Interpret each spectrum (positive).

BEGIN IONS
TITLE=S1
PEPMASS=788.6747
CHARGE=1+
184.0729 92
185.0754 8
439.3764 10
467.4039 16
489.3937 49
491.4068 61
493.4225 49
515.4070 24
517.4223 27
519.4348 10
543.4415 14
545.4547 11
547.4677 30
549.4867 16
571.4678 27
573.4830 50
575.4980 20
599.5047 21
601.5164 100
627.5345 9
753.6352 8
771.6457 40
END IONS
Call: Level 3: TG 46:4 | C49H86O6 | [M+NH4]+. RT 9.4 min.
Assigned peaks: 439.3764 = C27H51O4+; 489.3937 = C31H53O4+; 515.4070 = C33H55O4+; 543.4415 = C35H59O4+; 545.4547 = C35H61O4+; 549.4867 = C35H65O4+; 599.5047 = C39H67O4+; 601.5164 = C39H69O4+; 627.5345 = C41H71O4+

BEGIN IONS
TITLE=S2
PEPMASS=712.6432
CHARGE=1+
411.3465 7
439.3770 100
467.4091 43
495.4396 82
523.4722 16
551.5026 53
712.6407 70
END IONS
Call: Level 3: TG 40:0 | C43H82O6 | [M+NH4]+. Sum composition; the individual chains are not resolved. RT 9.4 min.
Assigned peaks: 411.3465 = C25H47O4+; 439.3770 = C27H51O4+; 467.4091 = C29H55O4+; 495.4396 = C31H59O4+; 523.4722 = C33H63O4+; 551.5026 = C35H67O4+; 712.6407 = precursor

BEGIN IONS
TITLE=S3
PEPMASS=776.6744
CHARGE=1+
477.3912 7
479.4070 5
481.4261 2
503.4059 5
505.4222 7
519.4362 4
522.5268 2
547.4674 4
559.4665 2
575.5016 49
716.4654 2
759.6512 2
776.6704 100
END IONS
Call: triacylglycerol; TG 45:3; C48H86O6; [M+NH4]+. RT 9.5 min.
Assigned peaks: 522.5268 = C34H68NO2+; 575.5016 = C37H67O4+; 759.6512 = C48H87O6+; 776.6704 = precursor

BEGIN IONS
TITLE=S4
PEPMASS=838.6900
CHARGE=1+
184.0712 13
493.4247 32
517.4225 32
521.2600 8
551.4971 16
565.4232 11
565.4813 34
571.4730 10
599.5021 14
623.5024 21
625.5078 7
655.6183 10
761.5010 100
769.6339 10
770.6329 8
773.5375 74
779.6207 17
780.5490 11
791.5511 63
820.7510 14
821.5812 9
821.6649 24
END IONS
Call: Lipid: TG 50:7 (C53H88O6, [M+NH4]+). RT 9.5 min.
Assigned peaks: 493.4247 = C31H57O4+; 565.4232 = C37H57O4+; 565.4813 = C35H65O5+; 571.4730 = C37H63O4+; 599.5021 = C39H67O4+; 623.5024 = C41H67O4+; 655.6183 = C48H79+; 769.6339 = C49H85O6+; 770.6329 = C48H84NO6+; 779.6207 = C50H83O6+; 821.6649 = C53H89O6+

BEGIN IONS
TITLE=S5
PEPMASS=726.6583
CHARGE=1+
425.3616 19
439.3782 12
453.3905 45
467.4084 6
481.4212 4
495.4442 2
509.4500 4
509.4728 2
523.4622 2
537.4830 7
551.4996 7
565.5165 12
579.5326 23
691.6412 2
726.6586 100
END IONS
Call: Level 3: TG 41:0 | C44H84O6 | [M+NH4]+. RT 9.6 min.
Assigned peaks: 425.3616 = C26H49O4+; 439.3782 = C27H51O4+; 467.4084 = C29H55O4+; 495.4442 = C31H59O4+; 565.5165 = C36H69O4+; 579.5326 = C37H71O4+; 726.6586 = precursor

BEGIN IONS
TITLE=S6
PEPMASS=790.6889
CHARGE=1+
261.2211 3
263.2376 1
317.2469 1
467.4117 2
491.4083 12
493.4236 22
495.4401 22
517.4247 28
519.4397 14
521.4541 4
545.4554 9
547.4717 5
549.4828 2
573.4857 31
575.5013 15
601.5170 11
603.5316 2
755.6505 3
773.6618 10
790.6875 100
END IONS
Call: Level 3: TG 46:3 | C49H88O6 | [M+NH4]+. RT 9.6 min.
Assigned peaks: 261.2211 = C18H29O+; 467.4117 = C29H55O4+; 491.4083 = C31H55O4+; 493.4236 = C31H57O4+; 495.4401 = C31H59O4+; 517.4247 = C33H57O4+; 519.4397 = C33H59O4+; 521.4541 = C33H61O4+; 545.4554 = C35H61O4+; 547.4717 = C35H63O4+; 573.4857 = C37H65O4+; 575.5013 = C37H67O4+; 601.5170 = C39H69O4+; 773.6618 = C49H89O6+; 790.6875 = precursor

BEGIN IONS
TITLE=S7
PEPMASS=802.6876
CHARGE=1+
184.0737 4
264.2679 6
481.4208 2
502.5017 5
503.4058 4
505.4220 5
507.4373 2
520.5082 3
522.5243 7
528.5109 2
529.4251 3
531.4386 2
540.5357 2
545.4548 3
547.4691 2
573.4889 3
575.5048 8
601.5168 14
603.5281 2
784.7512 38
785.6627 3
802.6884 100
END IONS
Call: Level 3: TG 47:4 | C50H88O6 | [M+NH4]+. RT 9.6 min.
Assigned peaks: 264.2679 = C18H34N+; 502.5017 = C34H64NO+; 520.5082 = C34H66NO2+; 522.5243 = C34H68NO2+; 529.4251 = C34H57O4+; 531.4386 = C34H59O4+; 540.5357 = C34H70NO3+; 545.4548 = C35H61O4+; 573.4889 = C37H65O4+; 575.5048 = C37H67O4+; 601.5168 = C39H69O4+; 785.6627 = C50H89O6+; 802.6884 = precursor

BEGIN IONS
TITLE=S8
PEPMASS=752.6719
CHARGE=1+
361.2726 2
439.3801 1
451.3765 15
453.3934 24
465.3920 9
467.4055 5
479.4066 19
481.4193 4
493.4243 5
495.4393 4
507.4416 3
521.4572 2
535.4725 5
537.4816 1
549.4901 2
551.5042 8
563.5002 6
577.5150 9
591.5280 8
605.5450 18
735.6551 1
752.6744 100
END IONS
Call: triacylglycerol; TG 43:1; C46H86O6; [M+NH4]+. RT 9.6 min.
Assigned peaks: 361.2726 = C23H37O3+; 439.3801 = C27H51O4+; 451.3765 = C28H51O4+; 453.3934 = C28H53O4+; 465.3920 = C29H53O4+; 493.4243 = C31H57O4+; 495.4393 = C31H59O4+; 507.4416 = C32H59O4+; 521.4572 = C33H61O4+; 535.4725 = C34H63O4+; 549.4901 = C35H65O4+; 551.5042 = C35H67O4+; 735.6551 = C46H87O6+; 752.6744 = precursor

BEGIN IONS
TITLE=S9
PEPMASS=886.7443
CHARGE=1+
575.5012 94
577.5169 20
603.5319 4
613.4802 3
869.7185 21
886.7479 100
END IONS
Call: Best ion formula, uncertain: C55H100NO7+. RT 9.7 min.
Assigned peaks: 575.5012 = C37H67O4+; 577.5169 = C37H69O4+; 603.5319 = C39H71O4+; 886.7479 = precursor

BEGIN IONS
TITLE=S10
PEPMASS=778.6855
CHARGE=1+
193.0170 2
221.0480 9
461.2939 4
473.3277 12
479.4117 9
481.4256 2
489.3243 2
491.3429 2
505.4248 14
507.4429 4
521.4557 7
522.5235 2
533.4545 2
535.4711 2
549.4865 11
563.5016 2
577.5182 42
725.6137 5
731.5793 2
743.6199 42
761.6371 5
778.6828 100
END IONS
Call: Level 4: C48H92NO6+. RT 9.7 min.
Assigned peaks: 479.4117 = C30H55O4+; 505.4248 = C32H57O4+; 507.4429 = C32H59O4+; 521.4557 = C33H61O4+; 522.5235 = C34H68NO2+; 533.4545 = C34H61O4+; 535.4711 = C34H63O4+; 549.4865 = C35H65O4+; 563.5016 = C36H67O4+; 577.5182 = C37H69O4+

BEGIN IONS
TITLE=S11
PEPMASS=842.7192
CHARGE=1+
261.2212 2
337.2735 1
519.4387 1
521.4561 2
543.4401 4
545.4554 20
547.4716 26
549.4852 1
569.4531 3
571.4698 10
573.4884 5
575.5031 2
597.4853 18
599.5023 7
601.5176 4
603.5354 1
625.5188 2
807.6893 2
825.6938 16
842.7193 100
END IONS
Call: triacylglycerol; TG 50:5; C53H92O6; [M+NH4]+. RT 9.7 min.
Assigned peaks: 261.2212 = C18H29O+; 337.2735 = C21H37O3+; 519.4387 = C33H59O4+; 521.4561 = C33H61O4+; 543.4401 = C35H59O4+; 545.4554 = C35H61O4+; 547.4716 = C35H63O4+; 549.4852 = C35H65O4+; 571.4698 = C37H63O4+; 573.4884 = C37H65O4+; 575.5031 = C37H67O4+; 597.4853 = C39H65O4+; 599.5023 = C39H67O4+; 601.5176 = C39H69O4+; 625.5188 = C41H69O4+; 807.6893 = C53H91O5+; 825.6938 = C53H93O6+; 842.7193 = precursor

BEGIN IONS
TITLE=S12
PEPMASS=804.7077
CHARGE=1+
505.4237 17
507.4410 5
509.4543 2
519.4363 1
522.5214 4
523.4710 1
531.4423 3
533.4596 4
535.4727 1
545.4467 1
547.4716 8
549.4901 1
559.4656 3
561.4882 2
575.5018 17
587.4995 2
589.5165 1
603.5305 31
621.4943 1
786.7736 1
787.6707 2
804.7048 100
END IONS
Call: Lipid: TG 47:3 (C50H90O6, [M+NH4]+). RT 9.8 min.
Assigned peaks: 505.4237 = C32H57O4+; 507.4410 = C32H59O4+; 509.4543 = C32H61O4+; 523.4710 = C33H63O4+; 531.4423 = C34H59O4+; 533.4596 = C34H61O4+; 535.4727 = C34H63O4+; 547.4716 = C35H63O4+; 561.4882 = C36H65O4+; 575.5018 = C37H67O4+; 804.7048 = precursor

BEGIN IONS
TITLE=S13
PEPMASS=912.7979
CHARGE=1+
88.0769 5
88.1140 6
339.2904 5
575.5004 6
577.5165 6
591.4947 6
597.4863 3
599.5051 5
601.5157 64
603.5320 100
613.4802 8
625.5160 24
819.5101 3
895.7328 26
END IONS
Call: Lipid: TG 55:5 (C58H102O6, [M+NH4]+). Sum composition; the individual chains are not resolved. RT 9.8 min.
Assigned peaks: 339.2904 = C21H39O3+; 577.5165 = C37H69O4+; 599.5051 = C39H67O4+; 603.5320 = C39H71O4+; 613.4802 = C39H65O5+; 625.5160 = C41H69O4+

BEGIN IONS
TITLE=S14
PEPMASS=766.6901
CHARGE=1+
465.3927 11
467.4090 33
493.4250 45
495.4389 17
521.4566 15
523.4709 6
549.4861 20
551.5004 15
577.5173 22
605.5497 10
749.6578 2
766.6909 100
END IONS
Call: [M+NH4]+ of TG 44:1, C47H88O6 (rule-based lipid annotation). RT 9.8 min.
Assigned peaks: 465.3927 = C29H53O4+; 467.4090 = C29H55O4+; 493.4250 = C31H57O4+; 495.4389 = C31H59O4+; 521.4566 = C33H61O4+; 523.4709 = C33H63O4+; 549.4861 = C35H65O4+; 577.5173 = C37H69O4+; 605.5497 = C39H73O4+; 766.6909 = precursor

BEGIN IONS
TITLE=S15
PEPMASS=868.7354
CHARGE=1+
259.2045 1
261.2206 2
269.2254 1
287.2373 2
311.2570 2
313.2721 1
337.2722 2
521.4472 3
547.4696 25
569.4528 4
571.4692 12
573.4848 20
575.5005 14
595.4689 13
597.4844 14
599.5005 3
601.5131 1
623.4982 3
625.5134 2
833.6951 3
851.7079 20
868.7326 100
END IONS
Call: triacylglycerol; TG 52:6; C55H94O6; [M+NH4]+. RT 9.8 min.
Assigned peaks: 259.2045 = C18H27O+; 261.2206 = C18H29O+; 269.2254 = C20H29+; 287.2373 = C20H31O+; 311.2570 = C19H35O3+; 337.2722 = C21H37O3+; 521.4472 = C32H59NO4+•; 547.4696 = C35H63O4+; 599.5005 = C39H67O4+; 868.7326 = precursor

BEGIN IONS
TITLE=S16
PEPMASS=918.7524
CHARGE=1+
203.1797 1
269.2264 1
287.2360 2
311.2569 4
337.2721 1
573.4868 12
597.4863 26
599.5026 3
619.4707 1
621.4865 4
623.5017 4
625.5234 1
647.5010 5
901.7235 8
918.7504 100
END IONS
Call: Lipid: TG 56:9 (C59H96O6, [M+NH4]+). Only the total of carbons and double bonds is known. RT 9.8 min.
Assigned peaks: 203.1797 = C15H23+; 269.2264 = C20H29+; 287.2360 = C20H31O+; 311.2569 = C19H35O3+; 573.4868 = C37H65O4+; 597.4863 = C39H65O4+; 599.5026 = C39H67O4+; 621.4865 = C41H65O4+; 623.5017 = C41H67O4+; 647.5010 = C43H67O4+; 918.7504 = precursor

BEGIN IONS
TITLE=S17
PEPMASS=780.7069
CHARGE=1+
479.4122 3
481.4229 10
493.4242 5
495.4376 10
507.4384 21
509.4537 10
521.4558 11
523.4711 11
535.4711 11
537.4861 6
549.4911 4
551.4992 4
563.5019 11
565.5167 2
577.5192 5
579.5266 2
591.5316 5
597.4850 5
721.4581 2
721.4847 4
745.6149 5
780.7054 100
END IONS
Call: Level 3: TG 45:1 | C48H90O6 | [M+NH4]+. RT 9.9 min.
Assigned peaks: 479.4122 = C30H55O4+; 481.4229 = C30H57O4+; 493.4242 = C31H57O4+; 507.4384 = C32H59O4+; 521.4558 = C33H61O4+; 523.4711 = C33H63O4+; 535.4711 = C34H63O4+; 537.4861 = C34H65O4+; 549.4911 = C35H65O4+; 563.5019 = C36H67O4+; 565.5167 = C36H69O4+; 577.5192 = C37H69O4+; 780.7054 = precursor

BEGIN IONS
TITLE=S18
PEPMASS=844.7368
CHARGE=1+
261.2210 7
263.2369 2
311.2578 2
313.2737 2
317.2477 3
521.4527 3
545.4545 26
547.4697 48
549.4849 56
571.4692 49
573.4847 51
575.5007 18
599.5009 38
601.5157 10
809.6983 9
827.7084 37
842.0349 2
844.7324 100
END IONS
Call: Level 3: TG 50:4 | C53H94O6 | [M+NH4]+. RT 9.9 min.
Assigned peaks: 261.2210 = C18H29O+; 317.2477 = C21H33O2+; 545.4545 = C35H61O4+; 547.4697 = C35H63O4+; 575.5007 = C37H67O4+; 599.5009 = C39H67O4+; 809.6983 = C53H93O5+; 827.7084 = C53H95O6+; 844.7324 = precursor

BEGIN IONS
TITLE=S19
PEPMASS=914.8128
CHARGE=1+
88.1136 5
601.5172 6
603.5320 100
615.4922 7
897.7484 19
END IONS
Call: C58H108NO6+; most likely C58H104O6 as [M+NH4]+. No structure assigned. (p = 0.99). RT 10.0 min.
Assigned peaks: 601.5172 = C39H69O4+; 603.5320 = C39H71O4+

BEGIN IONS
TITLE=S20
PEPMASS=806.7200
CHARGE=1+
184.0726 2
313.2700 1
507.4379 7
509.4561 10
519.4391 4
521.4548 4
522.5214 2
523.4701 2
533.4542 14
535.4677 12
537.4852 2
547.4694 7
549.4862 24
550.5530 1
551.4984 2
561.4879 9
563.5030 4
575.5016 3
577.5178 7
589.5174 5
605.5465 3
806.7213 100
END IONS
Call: Lipid: TG 47:2 (C50H92O6, [M+NH4]+). RT 10.0 min.
Assigned peaks: 509.4561 = C32H61O4+; 519.4391 = C33H59O4+; 521.4548 = C33H61O4+; 523.4701 = C33H63O4+; 533.4542 = C34H61O4+; 537.4852 = C34H65O4+; 549.4862 = C35H65O4+; 561.4879 = C36H65O4+; 563.5030 = C36H67O4+; 575.5016 = C37H67O4+; 577.5178 = C37H69O4+; 589.5174 = C38H69O4+; 806.7213 = precursor

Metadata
Species: Homo sapiens
This injection: method: reversed-phase LC-MS, positive mode, QTOF; material: plasma; clinical group: scleroderma, low risk of PAH; treatment: rest
Study: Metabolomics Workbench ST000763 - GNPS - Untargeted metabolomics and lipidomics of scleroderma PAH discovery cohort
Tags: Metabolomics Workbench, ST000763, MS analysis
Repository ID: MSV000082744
